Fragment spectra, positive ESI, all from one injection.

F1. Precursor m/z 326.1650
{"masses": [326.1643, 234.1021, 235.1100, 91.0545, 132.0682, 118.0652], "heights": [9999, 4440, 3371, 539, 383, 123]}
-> Best ion formula, uncertain: C22H20N3+. (p = 0.78). Eluted at 6.7 min.
Annotated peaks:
91.0545 C7H7+
234.1021 C15H12N3+ (loss of C7H8)
235.1100 C15H13N3+•
326.1643 precursor

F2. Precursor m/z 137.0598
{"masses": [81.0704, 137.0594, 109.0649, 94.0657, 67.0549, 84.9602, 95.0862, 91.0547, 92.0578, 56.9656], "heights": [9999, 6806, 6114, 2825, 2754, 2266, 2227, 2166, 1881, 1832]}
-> Composition C8H9O2+; not identified further. (p = 1.00). Eluted at 1.6 min.
Annotated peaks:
67.0549 C5H7+ (loss of C3H2O2)
81.0704 C6H9+ (loss of C2O2)
91.0547 C7H7+ (loss of CH2O2)
109.0649 C7H9O+ (loss of CO)
137.0594 precursor

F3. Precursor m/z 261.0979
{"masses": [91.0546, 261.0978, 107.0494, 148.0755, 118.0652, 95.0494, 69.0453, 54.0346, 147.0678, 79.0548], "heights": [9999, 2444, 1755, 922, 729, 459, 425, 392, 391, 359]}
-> Level 2: Benznidazole | C12H12N4O3 | [M+H]+ | O=C(Cn1ccnc1[N+](=O)[O-])NCc1ccccc1. (Organic 1,3-dipolar compounds / Allyl-type 1,3-dipolar organic compounds). Eluted at 3.2 min.
Annotated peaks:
54.0346 C3H4N+
69.0453 C3H5N2+
79.0548 C6H7+
91.0546 C7H7+ benzyl/tropylium
95.0494 C6H7O+
107.0494 C7H7O+
118.0652 C8H8N+
148.0755 C9H10NO+
261.0978 precursor

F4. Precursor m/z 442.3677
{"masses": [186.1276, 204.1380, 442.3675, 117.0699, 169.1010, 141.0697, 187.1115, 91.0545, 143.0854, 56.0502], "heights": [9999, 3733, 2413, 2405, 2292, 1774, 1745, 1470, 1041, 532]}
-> Best ion formula, uncertain: C29H48NO2+. (p = 0.51). Eluted at 9.0 min.
Annotated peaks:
56.0502 C3H6N+
91.0545 C7H7+
117.0699 C9H9+
141.0697 C11H9+
143.0854 C11H11+
169.1010 C13H13+
186.1276 C13H16N+
187.1115 C13H15O+
204.1380 C13H18NO+
442.3675 precursor

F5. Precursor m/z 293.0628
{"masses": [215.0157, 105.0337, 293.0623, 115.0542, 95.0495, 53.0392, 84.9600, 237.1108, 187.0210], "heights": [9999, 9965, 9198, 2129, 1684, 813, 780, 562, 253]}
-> C18H13O2S+; most likely C18H12O2S as [M+H]+. No structure assigned. (p = 0.97). Eluted at 6.4 min.
Chance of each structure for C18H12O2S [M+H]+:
27% (5-benzoylthiophen-2-yl)-phenylmethanone, O=C(c1ccccc1)c1ccc(C(=O)c2ccccc2)s1
4% (4-benzoylthiophen-2-yl)-phenylmethanone, O=C(c1ccccc1)c1csc(C(=O)c2ccccc2)c1
69% not listed
Annotated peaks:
53.0392 C4H5+
95.0495 C6H7O+
105.0337 C7H5O+
115.0542 C9H7+
215.0157 C12H7O2S+ (loss of C6H6)
293.0623 precursor

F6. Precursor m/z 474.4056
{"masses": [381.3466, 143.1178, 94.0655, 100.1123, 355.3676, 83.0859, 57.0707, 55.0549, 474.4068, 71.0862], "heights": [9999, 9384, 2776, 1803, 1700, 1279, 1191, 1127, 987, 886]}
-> C29H52N3O2+; most likely C29H51N3O2 as [M+H]+. No structure assigned. Class: Benzene and substituted derivatives. (p = 0.99). Eluted at 8.4 min.
Chance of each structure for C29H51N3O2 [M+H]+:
16% CCCCCCCCCCCCCCCC(=O)NCCCCCCNC(=O)Nc1ccccc1 (in silico)
84% not listed
Annotated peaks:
55.0549 C4H7+
57.0707 C4H9+
71.0862 C5H11+
83.0859 C6H11+
94.0655 C6H8N+
100.1123 C6H14N+
143.1178 C7H15N2O+
355.3676 C22H47N2O+
381.3466 C23H45N2O2+ (loss of C6H7N)
474.4068 precursor

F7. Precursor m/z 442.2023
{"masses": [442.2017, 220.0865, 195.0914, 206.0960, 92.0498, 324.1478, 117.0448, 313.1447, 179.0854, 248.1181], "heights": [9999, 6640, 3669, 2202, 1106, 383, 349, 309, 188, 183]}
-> C29H24N5+; most likely C29H23N5 as [M+H]+. No structure assigned. (p = 0.94). Eluted at 5.7 min.
Annotated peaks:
92.0498 C6H6N+
117.0448 C7H5N2+
195.0914 C13H11N2+
206.0960 C15H12N+
220.0865 C14H10N3+
313.1447 C20H17N4+
442.2017 precursor

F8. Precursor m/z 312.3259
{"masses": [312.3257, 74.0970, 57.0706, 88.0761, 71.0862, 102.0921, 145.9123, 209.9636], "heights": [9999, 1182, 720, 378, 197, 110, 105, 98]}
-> C20H42NO+; most likely C20H41NO as [M+H]+. No structure assigned. (p = 0.98). Eluted at 9.1 min.
Annotated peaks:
57.0706 C4H9+
71.0862 C5H11+
74.0970 C4H12N+
88.0761 C4H10NO+
102.0921 C5H12NO+
312.3257 precursor

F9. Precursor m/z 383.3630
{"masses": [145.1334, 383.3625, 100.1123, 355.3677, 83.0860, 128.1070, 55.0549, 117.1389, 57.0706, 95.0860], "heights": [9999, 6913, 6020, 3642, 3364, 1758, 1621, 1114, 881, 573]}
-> C23H47N2O2+; most likely C23H46N2O2 as [M+H]+. No structure assigned. (p = 0.93). Eluted at 7.7 min.
Annotated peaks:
55.0549 C4H7+
57.0706 C4H9+
83.0860 C6H11+
95.0860 C7H11+
100.1123 C6H14N+
117.1389 C6H17N2+
128.1070 C7H14NO+
145.1334 C7H17N2O+
355.3677 C22H47N2O+ (loss of CO)
383.3625 precursor

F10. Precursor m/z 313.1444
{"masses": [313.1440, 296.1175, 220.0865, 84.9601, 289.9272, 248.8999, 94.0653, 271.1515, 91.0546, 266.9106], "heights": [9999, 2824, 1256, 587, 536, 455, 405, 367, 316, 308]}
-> C20H17N4+; most likely C20H16N4 as [M+H]+. No structure assigned. Class: Diazanaphthalenes. (p = 0.99). Eluted at 4.5 min.
Annotated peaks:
91.0546 C7H7+
94.0653 C6H8N+
220.0865 C14H10N3+ (loss of C6H7N)
296.1175 C20H14N3+ (loss of NH3)
313.1440 precursor

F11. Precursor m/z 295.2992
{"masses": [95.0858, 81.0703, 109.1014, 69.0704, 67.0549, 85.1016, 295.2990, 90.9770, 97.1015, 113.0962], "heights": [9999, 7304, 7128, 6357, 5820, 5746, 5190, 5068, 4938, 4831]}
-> Composition C20H39O+; not identified further. (p = 0.99). Eluted at 8.2 min.
Annotated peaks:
67.0549 C5H7+
69.0704 C5H9+
81.0703 C6H9+
85.1016 C6H13+
95.0858 C7H11+
97.1015 C7H13+
109.1014 C8H13+
113.0962 C7H13O+
295.2990 precursor

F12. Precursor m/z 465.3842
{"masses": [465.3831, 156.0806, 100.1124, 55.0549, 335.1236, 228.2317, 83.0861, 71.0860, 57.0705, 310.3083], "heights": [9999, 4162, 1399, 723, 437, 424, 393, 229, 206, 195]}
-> C31H49N2O+; most likely C31H49N2O as [M]+. No structure assigned. Class: Pyridines and derivatives. (p = 0.96). Eluted at 6.8 min.
Annotated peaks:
55.0549 C4H7+
57.0705 C4H9+
71.0860 C5H11+
83.0861 C6H11+
100.1124 C6H14N+
156.0806 C11H10N+
228.2317 C14H30NO+
465.3831 precursor

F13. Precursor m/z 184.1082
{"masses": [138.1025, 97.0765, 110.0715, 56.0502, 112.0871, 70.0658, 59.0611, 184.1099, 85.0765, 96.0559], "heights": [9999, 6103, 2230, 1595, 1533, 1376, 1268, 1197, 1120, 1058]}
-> C8H14N3O2+; most likely C8H13N3O2 as [M+H]+. No structure assigned. Class: Carboxylic acids and derivatives. (p = 0.80). Eluted at 10.5 min.
Annotated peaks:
56.0502 C3H6N+
59.0611 C2H7N2+
70.0658 C4H8N+
85.0765 C4H9N2+ (loss of C4H5NO2)
96.0559 C4H6N3+ (loss of C4H8O2)
97.0765 C5H9N2+ (loss of C3H5NO2)
110.0715 C5H8N3+ (loss of C3H6O2)
112.0871 C5H10N3+ (loss of C3H4O2)
138.1025 C7H12N3+ (loss of CH2O2)
184.1099 precursor

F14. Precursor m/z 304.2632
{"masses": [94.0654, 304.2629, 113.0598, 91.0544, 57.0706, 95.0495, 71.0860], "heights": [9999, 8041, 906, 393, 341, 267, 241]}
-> C20H34NO+; most likely C20H33NO as [M+H]+. No structure assigned. (p = 0.98). Eluted at 8.3 min.
Chance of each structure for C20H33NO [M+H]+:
24% Myristanilide, CCCCCCCCCCCCCC(=O)Nc1ccccc1
7% N-(4-dodecylphenyl)acetamide, CCCCCCCCCCCCc1ccc(NC(C)=O)cc1
5% N-(4-butylphenyl)decanamide, CCCCCCCCCC(=O)Nc1ccc(CCCC)cc1
64% not listed
Annotated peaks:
94.0654 C6H8N+
304.2629 precursor

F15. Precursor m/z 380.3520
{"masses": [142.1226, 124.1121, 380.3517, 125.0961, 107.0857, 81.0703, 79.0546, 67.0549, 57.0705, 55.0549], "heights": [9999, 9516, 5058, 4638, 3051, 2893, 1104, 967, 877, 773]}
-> Composition C24H46NO2+; not identified further. (p = 1.00). Eluted at 8.5 min.
Annotated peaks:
55.0549 C4H7+
57.0705 C4H9+
67.0549 C5H7+
79.0546 C6H7+
81.0703 C6H9+
107.0857 C8H11+
124.1121 C8H14N+
125.0961 C8H13O+
142.1226 C8H16NO+
380.3517 precursor

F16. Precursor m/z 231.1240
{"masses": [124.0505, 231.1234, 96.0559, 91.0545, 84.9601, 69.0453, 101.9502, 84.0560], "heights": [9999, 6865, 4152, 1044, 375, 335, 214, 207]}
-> C12H15N4O+; most likely C12H14N4O as [M+H]+. No structure assigned. (p = 0.76). Eluted at 0.5 min.
Chance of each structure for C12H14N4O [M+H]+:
15% 2-(2-aminoimidazol-1-yl)-N-benzylacetamide, Nc1nccn1CC(=O)NCc1ccccc1
85% not listed
Annotated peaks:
91.0545 C7H7+
96.0559 C4H6N3+
124.0505 C5H6N3O+
231.1234 precursor

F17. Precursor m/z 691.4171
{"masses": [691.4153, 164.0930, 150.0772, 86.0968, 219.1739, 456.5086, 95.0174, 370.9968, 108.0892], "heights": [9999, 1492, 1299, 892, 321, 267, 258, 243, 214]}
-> Unassigned. Eluted at 8.8 min.

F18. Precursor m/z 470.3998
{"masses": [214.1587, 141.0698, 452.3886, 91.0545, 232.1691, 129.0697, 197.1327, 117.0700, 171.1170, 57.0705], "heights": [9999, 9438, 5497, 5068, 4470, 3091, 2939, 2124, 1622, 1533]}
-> Composition C31H52NO2+; not identified further. (p = 0.97). Eluted at 9.1 min.
Annotated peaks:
57.0705 C4H9+
91.0545 C7H7+
117.0700 C9H9+
129.0697 C10H9+
141.0698 C11H9+
171.1170 C13H15+
197.1327 C15H17+
214.1587 C15H20N+
232.1691 C15H22NO+
452.3886 C31H50NO+ (loss of H2O)

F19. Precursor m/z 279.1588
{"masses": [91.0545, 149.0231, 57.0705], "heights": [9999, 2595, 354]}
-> C16H23O4+; most likely C16H22O4 as [M+H]+. No structure assigned. Class: Benzene and substituted derivatives. (p = 1.00). Eluted at 6.8 min.
Annotated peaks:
91.0545 C7H7+
149.0231 C8H5O3+

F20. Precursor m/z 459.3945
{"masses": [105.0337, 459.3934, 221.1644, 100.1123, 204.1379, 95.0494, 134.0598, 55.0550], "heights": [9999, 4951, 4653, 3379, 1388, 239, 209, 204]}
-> Composition C29H51N2O2+; not identified further. (p = 0.99). Eluted at 8.4 min.
Annotated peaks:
100.1123 C6H14N+
105.0337 C7H5O+
204.1379 C13H18NO+
221.1644 C13H21N2O+
459.3934 precursor

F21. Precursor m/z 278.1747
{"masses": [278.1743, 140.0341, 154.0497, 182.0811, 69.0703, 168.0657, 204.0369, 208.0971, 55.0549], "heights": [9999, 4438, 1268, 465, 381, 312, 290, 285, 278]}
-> Formula C16H23NO3, ion [M+H]+. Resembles 2-hydroxy-6,6a,8,10-tetramethyl-6,7,8,9,10,10a-hexahydroisochromeno[4,3-c]pyridin-1-one (CC1CC(C)C2c3c(ccn(O)c3=O)OC(C)C2(C)C1) but not peak for peak; possibly an isomer. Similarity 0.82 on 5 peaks. Eluted at 9.5 min.
Annotated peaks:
140.0341 C6H6NO3+
154.0497 C7H8NO3+
168.0657 C8H10NO3+
182.0811 C9H12NO3+ (loss of C7H12)
208.0971 C11H14NO3+ (loss of C5H10)
278.1743 precursor

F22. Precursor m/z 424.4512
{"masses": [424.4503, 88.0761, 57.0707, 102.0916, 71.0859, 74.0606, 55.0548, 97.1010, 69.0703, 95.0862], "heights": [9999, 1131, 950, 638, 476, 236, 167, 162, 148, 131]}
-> C28H58NO+; most likely C28H57NO as [M+H]+. No structure assigned. (p = 0.97). Eluted at 9.0 min.
Chance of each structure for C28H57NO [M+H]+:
41% octacosanamide, CCCCCCCCCCCCCCCCCCCCCCCCCCCC(N)=O
59% not listed
Annotated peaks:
55.0548 C4H7+
57.0707 C4H9+
69.0703 C5H9+
71.0859 C5H11+
74.0606 C3H8NO+
88.0761 C4H10NO+
95.0862 C7H11+
97.1010 C7H13+
102.0916 C5H12NO+
424.4503 precursor

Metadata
Instrument: Q Exactive Plus
Preparation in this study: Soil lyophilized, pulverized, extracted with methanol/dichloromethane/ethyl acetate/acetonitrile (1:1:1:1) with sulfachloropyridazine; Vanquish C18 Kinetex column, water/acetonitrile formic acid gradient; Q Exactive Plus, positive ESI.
This injection: extract: methanol/dichloromethane/ethyl acetate/acetonitrile 1:1:1:1; setting: city: Oklahoma City; material: backyard soil; method: C18 reverse phase, positive mode, Q Exactive Plus; state: OK
Dataset: Universtiy of Oklahoma USA soils 2019
Tags: soil, citizen science
Accession: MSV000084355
